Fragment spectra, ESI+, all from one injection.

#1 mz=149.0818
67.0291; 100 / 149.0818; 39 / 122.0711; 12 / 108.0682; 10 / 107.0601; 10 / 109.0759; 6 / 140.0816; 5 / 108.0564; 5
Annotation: The ion is C7H9N4+. (p = 1.00). RT = 11.6 min.
Peak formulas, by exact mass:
67.0291 C3H3N2+ (C4H6N2 lost)
107.0601 C6H7N2+ (CH2N2 lost)
108.0564 C5H6N3+ (C2H3N lost)
108.0682 C6H8N2+•
109.0759 C6H9N2+ (CN2 lost)
122.0711 C6H8N3+ (HCN lost)
149.0818 precursor

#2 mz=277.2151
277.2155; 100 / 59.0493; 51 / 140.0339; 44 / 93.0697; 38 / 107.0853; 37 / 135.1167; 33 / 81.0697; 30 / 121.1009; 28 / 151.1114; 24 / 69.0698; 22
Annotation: The ion is C18H29O2+. Possibly formed in the source. (p = 1.00). RT = 11.6 min.
Peak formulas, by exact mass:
59.0493 C3H7O+
69.0698 C5H9+
81.0697 C6H9+ (C12H20O2 lost)
93.0697 C7H9+ (C11H20O2 lost)
107.0853 C8H11+ (C10H18O2 lost)
135.1167 C10H15+ (C8H14O2 lost)
151.1114 C10H15O+ (C8H14O lost)
277.2155 precursor

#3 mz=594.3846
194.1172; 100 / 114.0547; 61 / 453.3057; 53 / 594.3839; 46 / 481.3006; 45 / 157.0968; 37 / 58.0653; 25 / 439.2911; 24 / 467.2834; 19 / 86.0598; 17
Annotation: Likely formula C30H51N5O7 ([M+H]+, ion C30H52N5O7+). Class: Peptidomimetics. (p = 0.98). RT = 11.6 min.
Ranked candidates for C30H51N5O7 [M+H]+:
Destruxin B, CCC(C)C1N=C(O)C2CCCN2C(=O)C(CC(C)C)OC(=O)CCN=C(O)C(C)N(C)C(=O)C(C(C)C)N(C)C1=O (0.10)
Bursaphelocide-B, CCC(C)C1N=C(O)C2CCCN2C(=O)C(C(C)CC)OC(=O)CCN=C(O)C(C)N(C)C(=O)C(C(C)C)N(C)C1=O (0.05)
none of these (0.85)
Peak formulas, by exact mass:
58.0653 C3H8N+
86.0598 C4H8NO+
114.0547 C5H8NO2+
157.0968 C7H13N2O2+
194.1172 C11H16NO2+
439.2911 C22H39N4O5+ (C8H13NO2 lost)
453.3057 C23H41N4O5+ (C7H11NO2 lost)
481.3006 C24H41N4O6+ (C6H11NO lost)
594.3839 precursor

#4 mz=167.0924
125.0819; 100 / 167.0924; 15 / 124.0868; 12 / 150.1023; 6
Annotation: Likely formula C7H10N4O ([M+H]+, ion C7H11N4O+). Class: Organonitrogen compounds. (p = 0.95). RT = 11.6 min.
Ranked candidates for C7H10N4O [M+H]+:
CC(=O)Nc1nc(C)nc(C)n1 (in silico) (0.06)
CC(=O)Nc1nnc(C)c(C)n1 (in silico) (0.05)
N-[6-(methylamino)pyrimidin-4-yl]acetamide, CNc1cc(NC(C)=O)ncn1 (0.04)
none of these (0.85)
Peak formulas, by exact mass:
124.0868 C6H10N3+ (HNCO lost)
125.0819 C5H9N4+ (C2H2O lost)
167.0924 precursor

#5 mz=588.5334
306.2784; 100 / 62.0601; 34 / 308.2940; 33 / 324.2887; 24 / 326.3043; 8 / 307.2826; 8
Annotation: Likely formula C38H69NO3 ([M+H]+, ion C38H70NO3+). Class: Fatty Acyls. (p = 0.92). RT = 11.6 min.
Ranked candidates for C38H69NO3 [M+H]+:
CCCCCC=CCC=CCCCCCCCC(=O)NCCOC(=O)CCCCCCCC=CCCCCCCCC (in silico) (0.19)
none of these (0.81)
Peak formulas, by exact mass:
62.0601 C2H8NO+
306.2784 C20H36NO+
308.2940 C20H38NO+
324.2887 C20H38NO2+
326.3043 C20H40NO2+

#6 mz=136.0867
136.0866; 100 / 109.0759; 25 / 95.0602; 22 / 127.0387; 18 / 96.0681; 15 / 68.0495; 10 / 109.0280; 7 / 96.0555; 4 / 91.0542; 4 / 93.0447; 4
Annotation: The ion is C7H10N3+. (p = 1.00). RT = 11.6 min.
Peak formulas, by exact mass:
68.0495 C4H6N+ (C3H4N2 lost)
93.0447 C5H5N2+ (C2H5N lost)
95.0602 C5H7N2+ (C2H3N lost)
96.0555 C4H6N3+ (C3H4 lost)
109.0759 C6H9N2+ (HCN lost)
136.0866 precursor

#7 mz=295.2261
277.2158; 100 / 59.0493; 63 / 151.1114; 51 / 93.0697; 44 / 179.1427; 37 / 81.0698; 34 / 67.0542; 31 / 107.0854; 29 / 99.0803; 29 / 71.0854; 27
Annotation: Likely formula C18H30O3 ([M+H]+, ion C18H31O3+). Class: Fatty Acyls. (p = 0.87). RT = 11.6 min.
Peak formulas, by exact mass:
59.0493 C3H7O+
67.0542 C5H7+
71.0854 C5H11+
81.0698 C6H9+
93.0697 C7H9+
99.0803 C6H11O+ (C12H20O2 lost)
107.0854 C8H11+ (C10H20O3 lost)
151.1114 C10H15O+ (C8H16O2 lost)
179.1427 C12H19O+ (C6H12O2 lost)
277.2158 C18H29O2+ (H2O lost)

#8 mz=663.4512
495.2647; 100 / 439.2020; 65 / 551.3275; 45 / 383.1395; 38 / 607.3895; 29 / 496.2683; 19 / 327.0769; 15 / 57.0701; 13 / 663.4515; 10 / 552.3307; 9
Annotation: Neutral formula C42H63O4P ([M+H]+); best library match Tris(2,4-di-tert-butylphenyl)phosphate, SMILES CC(C)(C)c1ccc(OP(=O)(Oc2ccc(C(C)(C)C)cc2C(C)(C)C)Oc2ccc(C(C)(C)C)cc2C(C)(C)C)c(C(C)(C)C)c1. Class: Organic phosphoric acids and derivatives. RT = 11.5 min.
Peak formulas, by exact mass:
327.0769 C18H16O4P+
383.1395 C22H24O4P+
439.2020 C26H32O4P+
495.2647 C30H40O4P+ (C12H24 lost)
551.3275 C34H48O4P+ (C8H16 lost)
607.3895 C38H56O4P+ (C4H8 lost)
663.4515 precursor

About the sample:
Organism: Alternaria
MS platform: Q Exactive
Preparation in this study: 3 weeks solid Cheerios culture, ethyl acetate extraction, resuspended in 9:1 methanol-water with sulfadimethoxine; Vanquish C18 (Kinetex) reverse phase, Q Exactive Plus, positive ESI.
Time: 3 weeks
Material: fungal culture extract
Method: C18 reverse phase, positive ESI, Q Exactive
Extract: ethyl acetate
Title: Chemical and Genetic Fungal Diversity
